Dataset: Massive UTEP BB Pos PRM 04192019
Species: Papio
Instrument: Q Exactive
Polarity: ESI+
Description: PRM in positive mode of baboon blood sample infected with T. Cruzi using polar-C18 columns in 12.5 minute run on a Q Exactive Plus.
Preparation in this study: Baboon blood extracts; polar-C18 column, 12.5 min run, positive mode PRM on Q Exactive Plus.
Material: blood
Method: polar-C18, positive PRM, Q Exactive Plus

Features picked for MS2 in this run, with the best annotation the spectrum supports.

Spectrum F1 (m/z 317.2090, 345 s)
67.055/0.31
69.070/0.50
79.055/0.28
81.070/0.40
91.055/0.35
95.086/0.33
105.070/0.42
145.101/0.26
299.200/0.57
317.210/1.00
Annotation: Best ion formula, uncertain: C20H29O3+. Estimated probability 0.90.
Annotated peaks: 317.210: C20H29O3+ (precursor); 299.200: C20H27O2+ (loss of H2O); 145.101: C11H13+ (loss of C9H16O3); 105.070: C8H9+; 95.086: C7H11+; 91.055: C7H7+; 81.070: C6H9+; 79.055: C6H7+; 69.070: C5H9+; 67.055: C5H7+

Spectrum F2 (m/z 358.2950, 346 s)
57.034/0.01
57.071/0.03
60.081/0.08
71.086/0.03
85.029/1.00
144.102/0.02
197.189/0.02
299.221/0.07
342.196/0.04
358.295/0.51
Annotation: Lipid: CAR 13:0 (C20H39NO4, [M+H]+).
Annotated peaks: 358.295: C20H40NO4+ (precursor); 299.221: C17H31O4+ (loss of C3H9N); 85.029: C4H5O2+; 60.081: C3H10N+

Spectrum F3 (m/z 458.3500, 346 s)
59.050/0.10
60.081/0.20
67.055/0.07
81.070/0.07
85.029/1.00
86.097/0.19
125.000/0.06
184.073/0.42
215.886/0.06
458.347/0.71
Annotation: acylcarnitine; CAR 18:1;O2; C25H47NO6; [M+H]+.
Annotated peaks: 458.347: C25H48NO6+ (precursor); 86.097: C5H12N+; 85.029: C4H5O2+; 81.070: C6H9+; 67.055: C5H7+; 60.081: C3H10N+; 59.050: C3H7O+

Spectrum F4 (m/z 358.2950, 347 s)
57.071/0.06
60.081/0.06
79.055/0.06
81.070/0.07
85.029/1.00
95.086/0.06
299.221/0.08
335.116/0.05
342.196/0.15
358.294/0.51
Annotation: CAR 13:0, C20H39NO4, [M+H]+; acylcarnitine by its class-specific fragments. The spectrum gives chain length, not branching or attachment site.
Annotated peaks: 358.294: C20H40NO4+ (precursor); 299.221: C17H31O4+ (loss of C3H9N); 95.086: C7H11+; 85.029: C4H5O2+; 81.070: C6H9+; 79.055: C6H7+; 60.081: C3H10N+; 57.071: C4H9+

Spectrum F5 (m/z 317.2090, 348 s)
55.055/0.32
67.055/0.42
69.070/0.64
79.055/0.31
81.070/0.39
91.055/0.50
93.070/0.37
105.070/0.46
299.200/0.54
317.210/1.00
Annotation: Best ion formula, uncertain: C20H29O3+. Estimated probability 0.86.
Annotated peaks: 317.210: C20H29O3+ (precursor); 299.200: C20H27O2+ (loss of H2O); 105.070: C8H9+; 93.070: C7H9+; 91.055: C7H7+; 81.070: C6H9+; 79.055: C6H7+; 69.070: C5H9+; 67.055: C5H7+; 55.055: C4H7+

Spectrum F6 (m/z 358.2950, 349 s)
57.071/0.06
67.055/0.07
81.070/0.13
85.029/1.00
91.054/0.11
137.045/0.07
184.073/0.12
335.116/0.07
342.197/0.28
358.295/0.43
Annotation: Level 3: CAR 13:0 | C20H39NO4 | [M+H]+.
Annotated peaks: 358.295: C20H40NO4+ (precursor); 91.054: C7H7+; 85.029: C4H5O2+; 81.070: C6H9+; 67.055: C5H7+; 57.071: C4H9+

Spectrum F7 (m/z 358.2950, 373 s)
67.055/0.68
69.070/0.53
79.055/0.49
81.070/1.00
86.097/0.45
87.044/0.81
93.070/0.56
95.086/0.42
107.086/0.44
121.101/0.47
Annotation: Composition C20H40NO4+; not identified further. Estimated probability 0.99.
Annotated peaks: 121.101: C9H13+; 107.086: C8H11+; 95.086: C7H11+; 93.070: C7H9+; 87.044: C4H7O2+; 81.070: C6H9+; 79.055: C6H7+; 69.070: C5H9+; 67.055: C5H7+

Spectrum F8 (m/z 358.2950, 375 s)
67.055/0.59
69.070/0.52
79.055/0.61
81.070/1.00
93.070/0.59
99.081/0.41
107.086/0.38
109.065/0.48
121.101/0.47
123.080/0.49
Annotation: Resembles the [M+NH4]+ spectrum of 14-hydroxy-14-(hydroxymethyl)-5,9-dimethyltetracyclo[11.2.1.0,.0,]hexadecane-5-carboxylic acid (CC1(C(=O)O)CCCC2(C)C3CCC4CC3(CCC12)CC4(O)CO, m/z 354.2639); the precursor differs by +H4. (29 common, 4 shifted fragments) Ion C20H40NO4+, neutral C20H36O4. The scaffold is a hypothesis.
Annotated peaks: 123.080: C8H11O+; 121.101: C9H13+; 109.065: C7H9O+; 107.086: C8H11+; 99.081: C6H11O+; 93.070: C7H9+; 81.070: C6H9+; 79.055: C6H7+; 69.070: C5H9+; 67.055: C5H7+

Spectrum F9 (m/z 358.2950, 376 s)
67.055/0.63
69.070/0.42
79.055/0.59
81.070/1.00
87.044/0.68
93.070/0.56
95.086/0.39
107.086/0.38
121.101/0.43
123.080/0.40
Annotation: Composition C20H40NO4+; not identified further. Estimated probability 0.99.
Annotated peaks: 123.080: C8H11O+; 121.101: C9H13+; 107.086: C8H11+; 95.086: C7H11+; 93.070: C7H9+; 87.044: C4H7O2+; 81.070: C6H9+; 79.055: C6H7+; 69.070: C5H9+; 67.055: C5H7+

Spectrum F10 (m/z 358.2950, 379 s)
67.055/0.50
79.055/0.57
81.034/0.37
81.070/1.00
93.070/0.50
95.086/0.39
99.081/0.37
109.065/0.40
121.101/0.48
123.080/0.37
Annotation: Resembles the [M+NH4]+ spectrum of 14-hydroxy-14-(hydroxymethyl)-5,9-dimethyltetracyclo[11.2.1.0,.0,]hexadecane-5-carboxylic acid (CC1(C(=O)O)CCCC2(C)C3CCC4CC3(CCC12)CC4(O)CO, m/z 354.2639); the precursor differs by +H4. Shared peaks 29, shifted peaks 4. That gives C20H36O4 ([M+NH4]+). The scaffold is a hypothesis.
Annotated peaks: 123.080: C8H11O+; 121.101: C9H13+; 109.065: C7H9O+; 99.081: C6H11O+; 95.086: C7H11+; 93.070: C7H9+; 81.070: C6H9+; 79.055: C6H7+; 67.055: C5H7+

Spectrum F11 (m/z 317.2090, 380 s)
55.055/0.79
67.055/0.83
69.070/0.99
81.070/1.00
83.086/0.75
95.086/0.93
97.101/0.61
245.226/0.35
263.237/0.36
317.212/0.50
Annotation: Best ion formula, uncertain: C20H29O3+. Estimated probability 0.59.
Annotated peaks: 317.212: C20H29O3+ (precursor); 245.226: C18H29+ (loss of C2O3); 97.101: C7H13+; 95.086: C7H11+; 83.086: C6H11+; 81.070: C6H9+; 69.070: C5H9+; 67.055: C5H7+; 55.055: C4H7+

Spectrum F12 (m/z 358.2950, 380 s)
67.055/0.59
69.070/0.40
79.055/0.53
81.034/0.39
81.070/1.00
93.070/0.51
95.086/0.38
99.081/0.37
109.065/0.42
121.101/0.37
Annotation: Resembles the [M+NH4]+ spectrum of 14-hydroxy-14-(hydroxymethyl)-5,9-dimethyltetracyclo[11.2.1.0,.0,]hexadecane-5-carboxylic acid (CC1(C(=O)O)CCCC2(C)C3CCC4CC3(CCC12)CC4(O)CO, m/z 354.2639); the precursor differs by +H4. 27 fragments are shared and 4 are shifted. So [M+NH4]+ of C20H36O4. The scaffold is a hypothesis.
Annotated peaks: 121.101: C9H13+; 109.065: C7H9O+; 99.081: C6H11O+; 95.086: C7H11+; 93.070: C7H9+; 81.070: C6H9+; 79.055: C6H7+; 69.070: C5H9+; 67.055: C5H7+
